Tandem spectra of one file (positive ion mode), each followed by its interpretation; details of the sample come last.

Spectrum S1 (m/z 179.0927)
strong [15-100%] at m/z 95.061 [C5H7N2+ (C3H4N2O lost)]; 137.082 [C6H9N4+ (C2H2O lost)].
weak [0-15%] at m/z 96.065; 110.073; 120.056 [C6H6N3+ (C2H5NO lost)]; 138.086; 161.083; 179.093 [C8H11N4O+ precursor].
-> Likely formula C8H10N4O ([M+H]+, ion C8H11N4O+). Estimated probability 0.91. Observed at 4 s.

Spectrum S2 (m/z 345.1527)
strong [15-100%] at m/z 155.072; 173.083; 345.152 [C14H26NaO8+ precursor].
weak [0-15%] at m/z 147.137 [C8H19O2+]; 217.110 [C10H17O5+]; 322.865.
-> Composition C14H26NaO8+; not identified further. This ion alone may not settle the call. Estimated probability 0.91. Observed at 14 s.

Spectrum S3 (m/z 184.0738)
strong [15-100%] at m/z 86.097 [C5H12N+ (H3PO4 lost)]; 125.000 [C2H6O4P+ (C3H9N lost)]; 184.073 [C5H15NO4P+ precursor].
weak [0-15%] at m/z 84.045; 84.081; 87.100; 98.985 [H4O4P+ (C5H11N lost)]; 102.092; 104.107 [C5H14NO+ (HPO3 lost)]; 112.076; 113.964; 114.957; 116.972; 117.980; 123.117; 126.003; 130.050; 131.974; 137.079; 140.002; 142.017; 156.975; 157.976; 158.012; 160.028; 161.010; 172.952; 174.985; 175.986; 176.022; 178.969; 180.940.
-> Composition C5H15NO4P+; not identified further. Likely class: Organic phosphoric acids and derivatives. Estimated probability 1.00. Observed at 21 s.

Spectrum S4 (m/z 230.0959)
strong [15-100%] at m/z 127.033 [C5H7N2S+]; 186.106 [C8H16N3S+ (CO2 lost)]; 188.924; 206.891; 230.095 [C9H16N3O2S+ precursor].
weak [0-15%] at m/z 86.006; 86.061; 100.022; 100.076 [C5H10NO+]; 114.078; 114.091; 116.071; 118.086; 126.025; 128.036; 128.070; 129.028; 170.914; 171.022; 172.952; 176.974; 185.098; 187.109; 188.102; 188.880; 193.930; 208.888; 211.940; 224.901; 225.890; 226.899.
-> Composition C9H16N3O2S+; not identified further. Likely class: Carboxylic acids and derivatives. Estimated probability 1.00. Observed at 23 s.

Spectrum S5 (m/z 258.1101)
strong [15-100%] at m/z 104.107 [C5H14NO+]; 236.941; 254.951; 258.110 [C8H21NO6P+ precursor].
weak [0-15%] at m/z 83.061; 84.045 [C4H6NO+]; 84.081 [C5H10N+]; 86.097 [C5H12N+]; 87.045; 98.985; 105.111; 110.072; 111.044; 114.092 [C6H12NO+]; 116.964; 118.086; 125.000 [C2H6O4P+]; 126.055; 129.066; 129.102; 130.050; 134.974; 136.076; 141.102; 144.066; 147.113; 155.070; 156.974; 179.000; 184.074 [C5H15NO4P+ (C3H6O2 lost)]; 187.917; 195.076; 205.927; 215.091; 241.080.
-> Composition C8H21NO6P+; not identified further. Likely class: Glycerophospholipids. Estimated probability 0.94. Observed at 24 s.

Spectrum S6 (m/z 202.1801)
strong [15-100%] at m/z 102.092 [C5H12NO+]; 202.180 [C11H24NO2+ precursor].
weak [0-15%] at m/z 81.070 [C6H9+]; 84.045; 84.081 [C5H10N+]; 85.029; 85.065 [C5H9O+]; 86.097; 90.948; 100.076; 103.095; 107.951; 114.091; 116.071; 123.117 [C9H15+ (C2H9NO2 lost)]; 126.055; 128.951; 130.050; 138.055; 140.107; 142.025; 144.065; 145.050; 146.118 [C7H16NO2+ (C4H8 lost)]; 168.066; 171.063; 174.991; 179.991; 185.071; 186.076; 193.002; 198.001.
-> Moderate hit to 4-Hydroxy-1-(2-hydroxyethyl)-2,2,6,6-tetramethylpiperidine, CC1(C)CC(O)CC(C)(C)N1CCO; C11H23NO2 as [M+H]+. The formula is firmer than the structure. Observed at 27 s.

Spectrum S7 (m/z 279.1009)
strong [15-100%] at m/z 84.045 [C4H6NO+]; 104.053 [C4H10NS+]; 130.050 [C5H8NO3+]; 133.032 [C5H9O2S+ from *C(CCSC)C(=O)O]; 150.058 [C5H12NO2S+].
weak [0-15%] at m/z 84.081; 85.048; 86.060 [C4H8NO+]; 87.026 [C4H7S+]; 89.060; 102.055 [C4H8NO2+ from *CCC(N)C(=O)O]; 105.057; 106.049; 107.070; 114.091; 122.060 [C7H8NO+]; 131.016 [C5H7O2S+]; 134.035; 135.027; 136.062; 149.023; 151.062; 152.054; 155.070; 168.065 [C8H10NO3+]; 170.063 [C8H12NOS+]; 173.081; 175.050; 193.098; 216.069 [C9H14NO3S+ (CH5NO2 lost)]; 217.072; 219.076; 237.087; 245.186; 262.074 [C10H16NO5S+ (NH3 lost)]; 279.100 [C10H19N2O5S+ precursor].
-> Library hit: gamma-Glutamylmethionine; C10H18N2O5S; [M+H]+; CSCCC(N=C(O)CCC(N)C(=O)O)C(=O)O. (Organic acids and derivatives / Carboxylic acids and derivatives). Observed at 29 s.

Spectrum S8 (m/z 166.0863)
strong [15-100%] at m/z 120.081 [C8H10N+ phenylalanine immonium].
weak [0-15%] at m/z 84.960; 102.971; 103.055; 107.050; 116.966; 121.084; 123.092; 124.076; 125.107; 126.091; 128.988; 130.982; 131.049; 139.982; 142.969; 143.002; 144.001; 144.997; 149.061; 149.073; 166.087 [C9H12NO2+ precursor].
-> Best structure, with high confidence: Phenylalanine, NC(Cc1ccccc1)C(=O)O (C9H11NO2, [M+H]+). Likely class: Carboxylic acids and derivatives. Estimated probability 0.92. Observed at 37 s.
Chance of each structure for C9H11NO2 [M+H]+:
- Phenylalanine, NC(Cc1ccccc1)C(=O)O, p=0.92
- not listed, p=0.08

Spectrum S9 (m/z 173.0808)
strong [15-100%] at m/z 83.050 [C5H7O+ (C3H6O3 lost)]; 101.060 [C5H9O2+ (C3H4O2 lost)]; 111.044 [C6H7O2+ (C2H6O2 lost)]; 114.092; 123.945; 128.951; 129.055 [C6H9O3+ (C2H4O lost)]; 146.961; 149.940; 155.070; 173.081.
weak [0-15%] at m/z 87.045 [C4H7O2+ (C4H6O2 lost)]; 88.969; 90.904; 90.948; 100.076; 105.935; 107.951; 112.049; 113.964; 114.973; 116.071; 125.961; 127.077 [C7H11O2+ (CH2O2 lost)]; 128.144; 130.968; 131.930; 133.929; 141.020; 142.041; 148.979; 149.963; 150.016; 150.027; 151.937; 156.074.
-> Composition C8H13O4+; not identified further. May be an in-source fragment. Estimated probability 0.99. Observed at 49 s.

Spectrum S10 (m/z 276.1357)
strong [15-100%] at m/z 100.076 [C5H10NO+]; 100.112 [C6H14N+]; 130.086 [C6H12NO2+]; 174.112; 184.055.
weak [0-15%] at m/z 83.062; 84.045; 84.082; 84.961; 87.045 [C4H7O2+]; 101.117; 112.077 [C6H10NO+]; 114.079; 114.092 [C6H12NO+]; 120.082 [C8H10N+]; 132.058; 154.943; 155.073; 166.087 [C9H12NO2+]; 171.067; 172.955; 190.965; 197.892; 252.921; 253.883; 254.914; 267.840; 272.882.
-> Composition C14H18N3O3+; not identified further. This ion alone may not settle the call. Estimated probability 0.92. Observed at 58 s.

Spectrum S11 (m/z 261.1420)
strong [15-100%] at m/z 84.045 [C4H6NO+]; 86.097 [C5H12N+]; 111.044; 114.092; 130.050 [C5H8NO3+]; 132.102 [C6H14NO2+]; 155.070; 173.081; 198.113 [C10H16NO3+ (CH5NO2 lost)]; 244.118 [C11H18NO5+ (NH3 lost)].
weak [0-15%] at m/z 83.050; 83.087; 84.961; 86.061 [C4H8NO+]; 87.046; 87.101; 89.061; 101.061; 102.056 [C4H8NO2+]; 112.049; 113.061; 127.077; 129.056; 133.107; 142.051 [C6H8NO3+]; 149.025; 156.076; 158.118; 166.186; 174.085; 178.992; 217.109; 237.911; 245.124; 255.922; 256.885.
-> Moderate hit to gamma-Glutamylleucine, C(C)(C)CC(NC(=O)CCC(N)C(=O)O)C(=O)O; C11H20N2O5 as [M+H]+. The formula is firmer than the structure. (Organic acids and derivatives > Carboxylic acids and derivatives). Observed at 67 s.

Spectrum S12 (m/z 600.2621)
strong [15-100%] at m/z 86.097 [C5H12N+]; 245.076; 262.108; 294.144; 311.171.
weak [0-15%] at m/z 84.045 [C4H6NO+]; 87.101; 102.056; 130.051; 136.041; 148.063; 181.063 [C8H9N2O3+]; 183.115; 185.056 [C7H9N2O4+]; 199.075; 203.069; 209.058; 211.111; 226.082; 227.068; 228.054; 228.135 [C10H18N3O3+]; 229.122; 244.096; 246.083; 263.109; 339.166; 340.157; 358.164; 391.162; 408.195; 409.182; 426.206; 436.190 [C17H30N3O10+]; 453.215; 454.202.
-> Likely formula C24H37N7O11 ([M+H]+, ion C24H38N7O11+). Estimated probability 0.92. Observed at 98 s.

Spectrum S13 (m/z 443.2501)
strong [15-100%] at m/z 187.108 [C8H15N2O3+]; 229.154 [C11H21N2O3+]; 230.158.
weak [0-15%] at m/z 127.087; 142.088; 169.099; 183.149; 188.111; 215.103.
-> Likely formula C20H34N4O7 ([M+H]+, ion C20H35N4O7+). Estimated probability 0.94. Observed at 132 s.
Chance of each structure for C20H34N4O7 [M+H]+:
- CC(C)CC(NC(=O)C1CCCN1C(=O)C(NC(=O)C(N)CC(=O)O)C(C)C)C(=O)O (in silico), p=0.07
- CCC(C)C(NC(=O)C1CCCN1C(=O)C(NC(=O)C(N)CC(=O)O)C(C)C)C(=O)O (in silico), p=0.04
- not listed, p=0.89

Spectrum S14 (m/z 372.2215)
strong [15-100%] at m/z 89.060 [C4H9O2+]; 103.040 [C4H7O3+]; 103.076 [C5H11O2+]; 133.086; 147.101 [C7H15O3+]; 177.112 [C8H17O4+]; 327.201 [C14H31O8+ (CH3NO lost)].
weak [0-15%] at m/z 84.082; 86.098; 87.045 [C4H7O2+]; 90.065; 104.080; 117.055 [C5H9O3+]; 123.092; 134.091; 140.070; 143.096; 145.051; 147.067; 161.083 [C7H13O4+]; 191.094; 195.125; 202.109; 205.110; 221.141; 239.151; 243.149; 260.117; 283.178; 297.195; 328.211; 341.223; 342.224; 355.196 [C15H31O9+ (NH3 lost)]; 356.205; 372.223 [C15H34NO9+ precursor].
-> Likely formula C15H30O9 ([M+NH4]+, ion C15H34NO9+). Likely class: Carboxylic acids and derivatives. Estimated probability 0.96. Observed at 135 s.
Chance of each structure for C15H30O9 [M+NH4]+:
- O=C(O)CCOCCOCCOCCOCCOCCOCCO, p=0.43
- COC(=O)COCCOCCOCCOCCOCCOCCO, p=0.09
- not listed, p=0.48

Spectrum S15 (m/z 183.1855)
strong [15-100%] at m/z 110.097 [C7H12N+ (C4H11N lost)]; 183.186 [C11H23N2+ precursor].
weak [0-15%] at m/z 82.066; 83.050; 90.948; 93.070 [C7H9+ (C4H14N2 lost)]; 100.113 [C6H14N+ (C5H9N lost)]; 108.081; 111.044; 111.100; 112.112 [C7H14N+ (C4H9N lost)]; 113.964; 131.974; 132.959; 141.959; 142.982; 155.974; 159.969.
-> Likely formula C11H22N2 ([M+H]+, ion C11H23N2+). Estimated probability 0.95. Observed at 141 s.

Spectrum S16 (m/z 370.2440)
strong [15-100%] at m/z 101.060 [C5H9O2+]; 103.076 [C5H11O2+]; 123.092; 147.102 [C7H15O3+]; 149.071; 284.100; 297.134; 370.245 [C16H36NO8+ precursor].
weak [0-15%] at m/z 75.045; 75.101; 83.050; 86.098; 87.045 [C4H7O2+]; 89.060 [C4H9O2+]; 100.077; 102.063; 104.080; 106.066; 117.093; 124.096; 131.072; 133.086; 145.086 [C7H13O3+]; 177.114; 181.099; 202.109; 222.163; 233.139; 248.139; 253.169; 285.108; 297.196; 298.142; 353.223.
-> Likely formula C16H32O8 ([M+NH4]+, ion C16H36NO8+). Estimated probability 0.98. Observed at 150 s.
Chance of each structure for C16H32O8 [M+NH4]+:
- CCC(=O)OCCOCCOCCOCCOCCOCCOC, p=0.19
- COCCOCCOCCOCCOCCOCCOCC1CO1, p=0.13
- COCCOCCOCCOCCOCCOCCOCCC=O, p=0.09
- COCCOCCOCCOCCOCCOCCOCC(C)=O (in silico), p=0.04
- not listed, p=0.55

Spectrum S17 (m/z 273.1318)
strong [15-100%] at m/z 200.043 [C8H7N3NaO2+ (C4H11N lost)]; 273.132 [C12H18N4NaO2+ precursor].
weak [0-15%] at m/z 84.960; 111.044; 123.092; 126.091 [C7H12NO+]; 149.071; 155.070; 201.046; 218.053; 223.038; 229.107; 241.050; 251.034.
-> Likely formula C12H18N4O2 ([M+Na]+, ion C12H18N4NaO2+). This ion alone may not settle the call. Estimated probability 0.92. Observed at 153 s.

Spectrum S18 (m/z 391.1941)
strong [15-100%] at m/z 149.023 [C8H5O3+]; 391.193 [C16H32NaO9+ precursor].
weak [0-15%] at m/z 150.027; 155.070; 167.034; 345.189.
-> Likely formula C16H32O9 ([M+Na]+, ion C16H32NaO9+). Likely class: Carboxylic acids and derivatives. This ion alone may not settle the call. Estimated probability 0.91. Observed at 161 s.

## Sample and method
Organism: Homo sapiens
Acquired on: Q Exactive
Study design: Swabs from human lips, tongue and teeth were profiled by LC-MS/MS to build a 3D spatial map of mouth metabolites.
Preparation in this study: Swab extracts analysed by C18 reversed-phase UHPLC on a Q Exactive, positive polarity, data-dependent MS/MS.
Method: C18 RP-UHPLC, Q Exactive, positive mode
Material: mouth swab
Title: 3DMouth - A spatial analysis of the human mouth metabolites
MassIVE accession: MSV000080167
